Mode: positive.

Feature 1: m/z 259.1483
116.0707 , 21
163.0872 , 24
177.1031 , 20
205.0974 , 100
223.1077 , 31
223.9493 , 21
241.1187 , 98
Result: Not annotated. Elutes at 393 s. Collision energy 30.

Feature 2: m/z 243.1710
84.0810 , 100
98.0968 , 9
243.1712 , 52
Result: Ion C12H23N2O3+, likely [M+H]+ of C12H22N2O3; structure open. Class: Carboxylic acids and derivatives. (p = 0.97). Elutes at 404 s. Collision energy 30.
Fragment ions: 84.0810 C5H10N+ | 98.0968 C6H12N+ | 243.1712 C12H23N2O3+ precursor

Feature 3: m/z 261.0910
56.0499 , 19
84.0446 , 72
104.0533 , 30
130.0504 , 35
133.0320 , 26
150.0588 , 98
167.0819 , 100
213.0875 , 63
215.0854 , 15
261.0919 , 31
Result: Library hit: PyroGlu-Met; C10H16N2O4S; [M+H]+; CSCCC(NC(=O)C1CCC(=O)N1)C(=O)O. Class: Carboxylic acids and derivatives. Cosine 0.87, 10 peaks. Elutes at 397 s. Collision energy 30.
Fragment ions: 84.0446 C4H6NO+ (piece *C1CCC(=O)N1) | 104.0533 C4H10NS+ | 130.0504 C5H8NO3+ | 133.0320 C5H9O2S+ (piece *C(CCSC)C(=O)O) | 150.0588 C5H12NO2S+ (piece *NC(CCSC)C(=O)O) | 167.0819 C8H11N2O2+ (loss of C2H6O2S) | 213.0875 C9H13N2O4+ (loss of CH4S) | 215.0854 C9H15N2O2S+ (loss of CH2O2) | 261.0919 C10H17N2O4S+ precursor

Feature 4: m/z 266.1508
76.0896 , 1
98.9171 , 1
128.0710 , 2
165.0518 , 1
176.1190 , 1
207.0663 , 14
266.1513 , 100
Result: Not annotated. Elutes at 404 s. Collision energy 30.

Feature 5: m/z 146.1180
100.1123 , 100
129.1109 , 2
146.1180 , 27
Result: Ion formula C7H16NO2+; adduct and structure open. Class: Carboxylic acids and derivatives. (p = 0.99). Elutes at 399 s. Collision energy 30.
Fragment ions: 100.1123 C6H14N+ (loss of CH2O2) | 146.1180 C7H16NO2+ precursor

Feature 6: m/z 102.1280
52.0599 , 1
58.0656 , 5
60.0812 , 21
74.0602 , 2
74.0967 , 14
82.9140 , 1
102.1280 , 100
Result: Ion formula C6H16N+; adduct and structure open. Class: Organonitrogen compounds. (p = 1.00). Elutes at 401 s. Collision energy 30.
Fragment ions: 58.0656 C3H8N+ (loss of C3H8) | 60.0812 C3H10N+ (loss of C3H6) | 74.0967 C4H12N+ (loss of C2H4) | 102.1280 C6H16N+ precursor

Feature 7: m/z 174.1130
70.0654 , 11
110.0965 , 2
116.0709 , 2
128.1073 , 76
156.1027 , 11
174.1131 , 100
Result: Ion C8H16NO3+, likely [M+H]+ of C8H15NO3; structure open. Class: Carboxylic acids and derivatives. (p = 0.93). Elutes at 405 s. Collision energy 30.
Ranked candidates for C8H15NO3 [M+H]+: 3-methyl-2-(2-oxopropylamino)butanoic acid, CC(=O)CNC(C(=O)O)C(C)C (0.44) | 2,6,6-trimethylmorpholine-3-carboxylic acid, CC1OC(C)(C)CNC1C(=O)O (0.07) | CC(C=O)NC(C(=O)O)C(C)C (0.05) | other (0.44)
Fragment ions: 70.0654 C4H8N+ | 128.1073 C7H14NO+ (loss of CH2O2) | 156.1027 C8H14NO2+ (loss of H2O) | 174.1131 C8H16NO3+ precursor

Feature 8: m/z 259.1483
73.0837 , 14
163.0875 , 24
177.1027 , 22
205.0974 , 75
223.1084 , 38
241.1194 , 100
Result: No annotation. Elutes at 389 s. Collision energy 30.

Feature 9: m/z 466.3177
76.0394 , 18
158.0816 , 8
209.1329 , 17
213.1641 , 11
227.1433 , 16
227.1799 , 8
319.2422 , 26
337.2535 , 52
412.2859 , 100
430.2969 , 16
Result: glycocholic acid, C26H43NO6, [M+H]+, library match (level 2). SMILES CC(CCC(=O)NCC(=O)O)C1CCC2C3C(O)CC4CC(O)CCC4(C)C3CC(O)C12C. Compound class: Lipids and lipid-like molecules > Steroids and steroid derivatives. Elutes at 399 s. Collision energy 30.
Fragment ions: 76.0394 C2H6NO2+ | 158.0816 C7H12NO3+ (piece *C(C)CCC(=O)NCC(=O)O) | 209.1329 C16H17+ | 213.1641 C16H21+ | 227.1433 C16H19O+ | 227.1799 C17H23+ | 319.2422 C24H31+ | 337.2535 C24H33O+ | 412.2859 C26H38NO3+ (loss of 3 H2O) | 430.2969 C26H40NO4+ (loss of 2 H2O)

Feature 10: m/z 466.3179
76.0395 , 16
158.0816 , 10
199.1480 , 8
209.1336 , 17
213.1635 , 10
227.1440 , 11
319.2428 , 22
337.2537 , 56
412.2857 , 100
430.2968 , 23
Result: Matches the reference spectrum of glycocholic acid. Formula C26H43NO6, ion [M+H]+, structure CC(CCC(=O)NCC(=O)O)C1CCC2C3C(O)CC4CC(O)CCC4(C)C3CC(O)C12C. Belongs to Lipids and lipid-like molecules > Steroids and steroid derivatives. Elutes at 395 s. Collision energy 30.
Fragment ions: 76.0395 C2H6NO2+ | 158.0816 C7H12NO3+ (piece *C(C)CCC(=O)NCC(=O)O) | 199.1480 C15H19+ | 209.1336 C16H17+ | 213.1635 C16H21+ | 227.1440 C16H19O+ | 319.2428 C24H31+ | 337.2537 C24H33O+ | 412.2857 C26H38NO3+ (loss of 3 H2O) | 430.2968 C26H40NO4+ (loss of 2 H2O)

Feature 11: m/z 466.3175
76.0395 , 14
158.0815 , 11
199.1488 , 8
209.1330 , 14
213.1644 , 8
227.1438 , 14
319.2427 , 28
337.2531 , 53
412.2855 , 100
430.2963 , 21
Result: Putatively glycocholic acid (C26H43NO6, [M+H]+): CC(CCC(=O)NCC(=O)O)C1CCC2C3C(O)CC4CC(O)CCC4(C)C3CC(O)C12C. Class: Lipids and lipid-like molecules / Steroids and steroid derivatives. Elutes at 392 s. Collision energy 30.
Fragment ions: 76.0395 C2H6NO2+ | 158.0815 C7H12NO3+ (piece *C(C)CCC(=O)NCC(=O)O) | 199.1488 C15H19+ | 209.1330 C16H17+ | 213.1644 C16H21+ | 227.1438 C16H19O+ | 319.2427 C24H31+ | 337.2531 C24H33O+ | 412.2855 C26H38NO3+ (loss of 3 H2O) | 430.2963 C26H40NO4+ (loss of 2 H2O)

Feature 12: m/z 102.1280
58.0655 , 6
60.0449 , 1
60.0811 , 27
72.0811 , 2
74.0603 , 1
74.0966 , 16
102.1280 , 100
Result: Ion formula C6H16N+; adduct and structure open. Class: Organonitrogen compounds. (p = 1.00). Elutes at 398 s. Collision energy 30.
Fragment ions: 58.0655 C3H8N+ (loss of C3H8) | 60.0811 C3H10N+ (loss of C3H6) | 72.0811 C4H10N+ (loss of C2H6) | 74.0966 C4H12N+ (loss of C2H4) | 102.1280 C6H16N+ precursor

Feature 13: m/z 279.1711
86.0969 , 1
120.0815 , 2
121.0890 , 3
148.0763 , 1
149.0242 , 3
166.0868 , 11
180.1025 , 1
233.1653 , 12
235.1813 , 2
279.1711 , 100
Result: Ion C15H23N2O3+, likely [M+H]+ of C15H22N2O3; structure open. Class: Carboxylic acids and derivatives. (p = 0.86). Elutes at 397 s. Collision energy 30.
Fragment ions: 86.0969 C5H12N+ | 120.0815 C8H10N+ | 121.0890 C8H11N+• | 148.0763 C9H10NO+ | 149.0242 C8H5O3+ | 166.0868 C9H12NO2+ | 180.1025 C10H14NO2+ (loss of C5H9NO) | 233.1653 C14H21N2O+ (loss of CH2O2) | 235.1813 C14H23N2O+ (loss of CO2) | 279.1711 C15H23N2O3+ precursor

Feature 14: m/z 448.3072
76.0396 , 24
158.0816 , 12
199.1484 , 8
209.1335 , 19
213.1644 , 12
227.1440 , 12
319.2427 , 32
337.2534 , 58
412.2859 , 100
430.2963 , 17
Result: Level 2: glycocholic acid | C26H43NO6 | [M+H-H2O]+ | CC(CCC(=O)NCC(=O)O)C1CCC2C3C(O)CC4CC(O)CCC4(C)C3CC(O)C12C. Belongs to Lipids and lipid-like molecules / Steroids and steroid derivatives. Elutes at 390 s. Collision energy 30.
Fragment ions: 76.0396 C2H6NO2+ | 158.0816 C7H12NO3+ (piece *C(C)CCC(=O)NCC(=O)O) | 199.1484 C15H19+ | 209.1335 C16H17+ | 213.1644 C16H21+ | 227.1440 C16H19O+ | 319.2427 C24H31+ | 337.2534 C24H33O+ | 412.2859 C26H38NO3+ (loss of 2 H2O) | 430.2963 C26H40NO4+ (loss of H2O)

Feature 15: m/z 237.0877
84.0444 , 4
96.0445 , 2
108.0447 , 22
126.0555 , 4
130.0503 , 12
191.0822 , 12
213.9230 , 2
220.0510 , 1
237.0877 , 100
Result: Ion C11H13N2O4+, likely [M+H]+ of C11H12N2O4; structure open. Class: Carboxylic acids and derivatives. (p = 0.77). Elutes at 404 s. Collision energy 30.
Fragment ions: 84.0444 C4H6NO+ | 96.0445 C5H6NO+ | 108.0447 C6H6NO+ | 126.0555 C6H8NO2+ | 130.0503 C5H8NO3+ | 191.0822 C10H11N2O2+ (loss of CH2O2) | 237.0877 C11H13N2O4+ precursor

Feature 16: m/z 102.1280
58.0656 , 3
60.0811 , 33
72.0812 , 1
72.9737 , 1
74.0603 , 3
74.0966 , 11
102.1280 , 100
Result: Ion formula C6H16N+; adduct and structure open. Class: Organonitrogen compounds. (p = 1.00). Elutes at 391 s. Collision energy 30.
Fragment ions: 58.0656 C3H8N+ (loss of C3H8) | 60.0811 C3H10N+ (loss of C3H6) | 72.0812 C4H10N+ (loss of C2H6) | 74.0966 C4H12N+ (loss of C2H4) | 102.1280 C6H16N+ precursor

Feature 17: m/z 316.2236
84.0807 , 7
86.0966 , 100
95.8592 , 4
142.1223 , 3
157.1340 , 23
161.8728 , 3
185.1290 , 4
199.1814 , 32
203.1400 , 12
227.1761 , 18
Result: Ion C15H30N3O4+, likely [M+H]+ of C15H29N3O4; structure open. Class: Polypeptides. (p = 0.97). Elutes at 405 s. Collision energy 30.
Ranked candidates for C15H29N3O4 [M+H]+: Ile-Ile-Ala, CCC(C)C(N)C(=O)NC(C(=O)NC(C)C(=O)O)C(C)CC (0.09) | Leu-Leu-Ala, CC(C)CC(N)C(=O)NC(CC(C)C)C(=O)NC(C)C(=O)O (0.06) | Ile-Leu-Ala, CCC(C)C(N)C(=O)NC(CC(C)C)C(=O)NC(C)C(=O)O (0.06) | Leu-Ile-Ala, CCC(C)C(NC(=O)C(N)CC(C)C)C(=O)NC(C)C(=O)O (0.05) | other (0.74)
Fragment ions: 84.0807 C5H10N+ | 86.0966 C5H12N+ | 157.1340 C8H17N2O+ | 185.1290 C9H17N2O2+ | 199.1814 C11H23N2O+ | 203.1400 C9H19N2O3+ | 227.1761 C12H23N2O2+ (loss of C3H7NO2)

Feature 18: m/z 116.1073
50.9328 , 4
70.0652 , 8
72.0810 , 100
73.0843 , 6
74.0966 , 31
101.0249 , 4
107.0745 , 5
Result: Ion formula C6H14NO+; adduct and structure open. (p = 1.00). Elutes at 408 s. Collision energy 30.
Fragment ions: 70.0652 C4H8N+ (loss of C2H6O) | 72.0810 C4H10N+ (loss of C2H4O) | 74.0966 C4H12N+ (loss of C2H2O)

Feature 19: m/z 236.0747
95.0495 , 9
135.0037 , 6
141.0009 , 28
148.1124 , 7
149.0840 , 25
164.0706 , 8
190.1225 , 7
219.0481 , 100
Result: Ion formula C12H14NO2S+; adduct and structure open. Class: Benzene and substituted derivatives. (p = 1.00). Elutes at 392 s. Collision energy 30.
Fragment ions: 95.0495 C6H7O+ | 141.0009 C6H5O2S+ (loss of C6H9N) | 164.0706 C9H10NO2+ (loss of C3H4S) | 219.0481 C12H11O2S+ (loss of NH3)

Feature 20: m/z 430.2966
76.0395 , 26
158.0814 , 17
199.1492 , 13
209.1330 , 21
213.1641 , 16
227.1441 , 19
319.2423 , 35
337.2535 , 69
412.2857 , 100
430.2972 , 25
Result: Ion formula C26H40NO4+; adduct and structure open. Class: Steroids and steroid derivatives. (p = 1.00). Elutes at 390 s. Collision energy 30.
Fragment ions: 76.0395 C2H6NO2+ | 158.0814 C7H12NO3+ | 199.1492 C15H19+ | 209.1330 C16H17+ | 213.1641 C16H21+ | 227.1441 C16H19O+ | 319.2423 C24H31+ | 337.2535 C24H33O+ (loss of C2H7NO3) | 412.2857 C26H38NO3+ (loss of H2O) | 430.2972 C26H40NO4+ precursor

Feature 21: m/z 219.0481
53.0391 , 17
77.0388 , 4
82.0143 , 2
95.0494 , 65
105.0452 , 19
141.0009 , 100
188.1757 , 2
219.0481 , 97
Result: Ion C12H11O2S+, likely [M+H]+ of C12H10O2S; structure open. Class: Benzene and substituted derivatives. (p = 1.00). Elutes at 403 s. Collision energy 30.
Ranked candidates for C12H10O2S [M+H]+: Diphenylsulfone, O=S(=O)(c1ccccc1)c1ccccc1 (0.45) | other (0.55)
Fragment ions: 53.0391 C4H5+ | 95.0494 C6H7O+ | 141.0009 C6H5O2S+ (loss of C6H6) | 219.0481 C12H11O2S+ precursor

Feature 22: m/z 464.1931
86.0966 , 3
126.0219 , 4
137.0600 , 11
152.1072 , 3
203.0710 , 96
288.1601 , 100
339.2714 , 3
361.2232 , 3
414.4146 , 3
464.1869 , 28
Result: Ion C23H30NO9+, likely [M+H]+ of C23H29NO9; structure open. Class: Organooxygen compounds. (p = 0.98). Elutes at 403 s. Collision energy 30.
Ranked candidates for C23H29NO9 [M+H]+: COc1cc(C=CC=CC(=O)N2CCCCC2)ccc1OC1OC(C(=O)O)C(O)C(O)C1O (in silico) (0.21) | COc1ccc(C=CC=CC(=O)N2CCCCC2)cc1OC1OC(C(=O)O)C(O)C(O)C1O (in silico) (0.03) | other (0.76)
Fragment ions: 137.0600 C8H9O2+ | 203.0710 C12H11O3+ | 288.1601 C17H22NO3+

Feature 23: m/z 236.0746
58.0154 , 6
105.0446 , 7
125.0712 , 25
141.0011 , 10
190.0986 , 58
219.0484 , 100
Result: Ion formula C12H14NO2S+; adduct and structure open. (p = 0.97). Elutes at 399 s. Collision energy 30.
Fragment ions: 141.0011 C6H5O2S+ (loss of C6H9N) | 190.0986 C12H14O2+• | 219.0484 C12H11O2S+ (loss of NH3)

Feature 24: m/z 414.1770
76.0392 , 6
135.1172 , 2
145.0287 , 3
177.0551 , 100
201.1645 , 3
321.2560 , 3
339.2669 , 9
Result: Best ion formula, uncertain: C19H28NO9+. (p = 0.79). Elutes at 394 s. Collision energy 30.
Fragment ions: 177.0551 C10H9O3+

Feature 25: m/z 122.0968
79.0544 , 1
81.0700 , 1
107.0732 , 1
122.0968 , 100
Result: Ion formula C8H12N+; adduct and structure open. (p = 1.00). Elutes at 390 s. Collision energy 30.
Fragment ions: 79.0544 C6H7+ (loss of C2H5N) | 81.0700 C6H9+ (loss of C2H3N) | 107.0732 C7H9N+• | 122.0968 C8H12N+ precursor

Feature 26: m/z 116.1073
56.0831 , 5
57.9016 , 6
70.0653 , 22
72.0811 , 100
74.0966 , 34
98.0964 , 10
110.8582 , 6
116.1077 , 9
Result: Ion formula C6H14NO+; adduct and structure open. (p = 1.00). Elutes at 403 s. Collision energy 30.
Fragment ions: 70.0653 C4H8N+ (loss of C2H6O) | 72.0811 C4H10N+ (loss of C2H4O) | 74.0966 C4H12N+ (loss of C2H2O) | 98.0964 C6H12N+ (loss of H2O) | 116.1077 C6H14NO+ precursor

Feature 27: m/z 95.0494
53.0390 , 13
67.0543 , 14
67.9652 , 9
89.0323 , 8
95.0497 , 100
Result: Ion formula C6H7O+; adduct and structure open. (p = 0.97). Elutes at 397 s. Collision energy 30.
Ranked candidates: 3-methylpenta-1,2,4-trien-1-one, C=CC(C)=C=C=O as [M+H]+ (0.12) | 2-ethynylbut-3-enal, C#CC(C=C)C=O as [M+H]+ (0.07) | 5-Methylfurfuryl alcohol, Cc1ccc(CO)o1 as [M+H-H2O]+ (0.06) | 2-propa-1,2-dienylcyclopropan-1-one, C=C=CC1CC1=O as [M+H]+ (0.05) | other (0.70)
Fragment ions: 53.0390 C4H5+ (loss of C2H2O) | 67.0543 C5H7+ (loss of CO) | 95.0497 C6H7O+ precursor

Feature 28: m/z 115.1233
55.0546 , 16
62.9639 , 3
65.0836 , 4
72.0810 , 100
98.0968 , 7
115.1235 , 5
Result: Ion C6H15N2+, likely [M+H]+ of C6H14N2; structure open. (p = 0.73). Elutes at 406 s. Collision energy 30.
Ranked candidates for C6H14N2 [M+H]+: 2,4,5-trimethylimidazolidine, CC1NC(C)C(C)N1 (0.04) | 2-methyl-1,3-diazepane, CC1NCCCCN1 (0.04) | N'-ethenylbutane-1,4-diamine, C=CNCCCCN (0.04) | 2-(aziridin-1-yl)-2-methylpropan-1-amine, CC(C)(CN)N1CC1 (0.03) | other (0.85)
Fragment ions: 55.0546 C4H7+ (loss of C2H8N2) | 72.0810 C4H10N+ (loss of C2H5N) | 98.0968 C6H12N+ (loss of NH3) | 115.1235 C6H15N2+ precursor

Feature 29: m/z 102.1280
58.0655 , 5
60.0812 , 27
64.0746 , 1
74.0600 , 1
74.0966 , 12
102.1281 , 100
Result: Ion formula C6H16N+; adduct and structure open. Class: Organonitrogen compounds. (p = 1.00). Elutes at 395 s. Collision energy 30.
Fragment ions: 58.0655 C3H8N+ (loss of C3H8) | 60.0812 C3H10N+ (loss of C3H6) | 74.0966 C4H12N+ (loss of C2H4) | 102.1281 C6H16N+ precursor

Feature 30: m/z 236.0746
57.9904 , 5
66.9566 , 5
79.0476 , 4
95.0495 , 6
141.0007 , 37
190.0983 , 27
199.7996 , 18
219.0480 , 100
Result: C12H10O2S, seen as [M+NH4]+; assigned to Diphenylsulfone, O=S(=O)(c1ccccc1)c1ccccc1. Class: Benzene and substituted derivatives. (p = 0.92). Elutes at 395 s. Collision energy 30.
Ranked candidates for C12H10O2S [M+NH4]+: Diphenylsulfone, O=S(=O)(c1ccccc1)c1ccccc1 (0.92) | other (0.08)
Fragment ions: 95.0495 C6H7O+ | 141.0007 C6H5O2S+ (piece *S(=O)(=O)c1ccccc1) | 219.0480 C12H11O2S+ (loss of NH3)

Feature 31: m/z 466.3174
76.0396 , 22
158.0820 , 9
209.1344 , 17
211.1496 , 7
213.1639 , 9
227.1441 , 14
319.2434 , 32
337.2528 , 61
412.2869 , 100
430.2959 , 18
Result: [M+H]+ of glycocholic acid (C26H43NO6); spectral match. CC(CCC(=O)NCC(=O)O)C1CCC2C3C(O)CC4CC(O)CCC4(C)C3CC(O)C12C. Belongs to Steroids and steroid derivatives. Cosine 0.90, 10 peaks. Elutes at 405 s. Collision energy 30.
Fragment ions: 76.0396 C2H6NO2+ | 158.0820 C7H12NO3+ (piece *C(C)CCC(=O)NCC(=O)O) | 213.1639 C16H21+ | 227.1441 C16H19O+ | 319.2434 C24H31+ | 337.2528 C24H33O+ | 412.2869 C26H38NO3+ (loss of 3 H2O) | 430.2959 C26H40NO4+ (loss of 2 H2O)

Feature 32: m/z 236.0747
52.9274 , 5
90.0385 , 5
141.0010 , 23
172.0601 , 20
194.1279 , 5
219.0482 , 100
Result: C12H10O2S, seen as [M+NH4]+; assigned to Diphenylsulfone, O=S(=O)(c1ccccc1)c1ccccc1. (p = 0.95). Elutes at 406 s. Collision energy 30.
Ranked candidates for C12H10O2S [M+NH4]+: Diphenylsulfone, O=S(=O)(c1ccccc1)c1ccccc1 (0.95) | other (0.05)
Fragment ions: 141.0010 C6H5O2S+ (piece *S(=O)(=O)c1ccccc1) | 219.0482 C12H11O2S+ (loss of NH3)

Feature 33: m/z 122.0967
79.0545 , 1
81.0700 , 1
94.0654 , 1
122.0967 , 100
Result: Ion formula C8H12N+; adduct and structure open. (p = 0.99). Elutes at 406 s. Collision energy 30.
Fragment ions: 79.0545 C6H7+ (loss of C2H5N) | 81.0700 C6H9+ (loss of C2H3N) | 94.0654 C6H8N+ (loss of C2H4) | 122.0967 C8H12N+ precursor

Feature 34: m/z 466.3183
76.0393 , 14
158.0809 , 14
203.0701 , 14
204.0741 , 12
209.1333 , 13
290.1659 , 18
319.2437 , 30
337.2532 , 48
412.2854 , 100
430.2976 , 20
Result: [M+H]+ of C26H43NO6. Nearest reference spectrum glycocholic acid, CC(CCC(=O)NCC(=O)O)C1CCC2C3C(O)CC4CC(O)CCC4(C)C3CC(O)C12C; the fit is partial, so an isomer is as likely. (Lipids and lipid-like molecules / Steroids and steroid derivatives). Elutes at 402 s. Collision energy 30.
Fragment ions: 76.0393 C2H6NO2+ | 158.0809 C7H12NO3+ | 209.1333 C16H17+ | 319.2437 C24H31+ | 337.2532 C24H33O+ | 412.2854 C26H38NO3+ (loss of 3 H2O) | 430.2976 C26H40NO4+ (loss of 2 H2O)

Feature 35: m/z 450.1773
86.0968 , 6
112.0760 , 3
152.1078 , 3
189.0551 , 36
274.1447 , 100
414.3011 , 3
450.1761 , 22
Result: Ion formula C22H28NO9+; adduct and structure open. Class: Organooxygen compounds. (p = 0.99). Elutes at 408 s. Collision energy 30.
Fragment ions: 86.0968 C5H12N+ | 189.0551 C11H9O3+ | 274.1447 C16H20NO3+ | 450.1761 C22H28NO9+ precursor

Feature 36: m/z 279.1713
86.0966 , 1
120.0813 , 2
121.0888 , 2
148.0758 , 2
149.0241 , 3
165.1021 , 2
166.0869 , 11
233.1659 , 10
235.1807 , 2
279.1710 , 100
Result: Ion C15H23N2O3+, likely [M+H]+ of C15H22N2O3; structure open. Class: Carboxylic acids and derivatives. (p = 0.86). Elutes at 394 s. Collision energy 30.
Fragment ions: 86.0966 C5H12N+ | 120.0813 C8H10N+ | 121.0888 C8H11N+• | 148.0758 C9H10NO+ | 149.0241 C8H5O3+ | 165.1021 C9H13N2O+ | 166.0869 C9H12NO2+ | 233.1659 C14H21N2O+ (loss of CH2O2) | 235.1807 C14H23N2O+ (loss of CO2) | 279.1710 C15H23N2O3+ precursor

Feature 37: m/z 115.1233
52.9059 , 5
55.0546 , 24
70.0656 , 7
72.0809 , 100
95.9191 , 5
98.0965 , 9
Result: Ion C6H15N2+, likely [M+H]+ of C6H14N2; structure open. (p = 0.74). Elutes at 399 s. Collision energy 30.
Ranked candidates for C6H14N2 [M+H]+: 2,4,5-trimethylimidazolidine, CC1NC(C)C(C)N1 (0.04) | 2-methyl-1,3-diazepane, CC1NCCCCN1 (0.04) | N'-ethenylbutane-1,4-diamine, C=CNCCCCN (0.04) | 2-(aziridin-1-yl)-2-methylpropan-1-amine, CC(C)(CN)N1CC1 (0.03) | other (0.85)
Fragment ions: 55.0546 C4H7+ (loss of C2H8N2) | 70.0656 C4H8N+ (loss of C2H7N) | 72.0809 C4H10N+ (loss of C2H5N) | 98.0965 C6H12N+ (loss of NH3)

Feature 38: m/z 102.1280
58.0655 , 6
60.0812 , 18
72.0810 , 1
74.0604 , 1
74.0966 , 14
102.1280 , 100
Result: Ion formula C6H16N+; adduct and structure open. Class: Organonitrogen compounds. (p = 1.00). Elutes at 405 s. Collision energy 30.
Fragment ions: 58.0655 C3H8N+ (loss of C3H8) | 60.0812 C3H10N+ (loss of C3H6) | 72.0810 C4H10N+ (loss of C2H6) | 74.0966 C4H12N+ (loss of C2H4) | 102.1280 C6H16N+ precursor

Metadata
Source: Homo sapiens
Mass spectrometer: Thermo Q Exactive Plus Orbitrap
Sample: material: jejunum lumen supernatant; method: HILIC, positive mode; time: time point 14; factor: Time point 14
Project: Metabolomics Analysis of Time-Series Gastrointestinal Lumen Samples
